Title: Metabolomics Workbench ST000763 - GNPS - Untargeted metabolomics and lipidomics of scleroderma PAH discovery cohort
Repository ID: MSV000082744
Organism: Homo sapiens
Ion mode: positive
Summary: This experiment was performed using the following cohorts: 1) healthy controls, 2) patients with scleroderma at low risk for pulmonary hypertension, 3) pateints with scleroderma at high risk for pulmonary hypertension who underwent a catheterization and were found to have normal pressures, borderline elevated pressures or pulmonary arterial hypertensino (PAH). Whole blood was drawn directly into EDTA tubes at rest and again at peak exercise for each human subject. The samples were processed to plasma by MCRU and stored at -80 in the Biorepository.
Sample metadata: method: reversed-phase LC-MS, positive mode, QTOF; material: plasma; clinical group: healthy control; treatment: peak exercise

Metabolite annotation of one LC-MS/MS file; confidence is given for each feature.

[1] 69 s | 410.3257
88.1115:9[C5H14N+] 135.1176:10[C10H15+] 143.1549:41 144.1207:11 144.1558:26 163.1478:10[C12H19+] 231.2094:20 255.2076:9 279.2368:12 291.2220:10 297.2540:18 311.2803:16 315.2693:23[C22H35O+] 333.2786:26[C22H37O2+] 339.2729:20 347.2923:47 349.3012:9 357.2786:100[C24H37O2+] 357.3033:9 375.2880:90[C24H39O3+] 393.2985:82[C24H41O4+] 410.3244:50[C24H44NO4+ precursor]
Assignment: Ion formula C24H44NO4+; adduct and structure open. Confidence 0.93.

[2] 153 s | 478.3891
88.0809:2 88.1126:100[C5H14N+] 418.1914:2 478.3877:71[C29H52NO4+ precursor]
Assignment: Ion formula C29H52NO4+; adduct and structure open. Likely class: Steroids and steroid derivatives. Confidence 0.94.

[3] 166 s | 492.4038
60.0837:2 88.1125:2 100.1129:2 101.1090:4 102.1281:100[C6H16N+] 251.0475:6 251.1949:1 307.1072:5 363.1735:15 369.0213:1 391.2797:1 409.2095:3 411.0739:3 419.2299:7 419.2657:2 433.2696:4 457.3694:1 475.1810:2 475.2965:15 475.3825:2 492.4022:63[C28H55NNaO4+ precursor]
Assignment: Ion formula C28H55NNaO4+; adduct and structure open. Another ion of the same compound would help confirm this. Confidence 0.90.
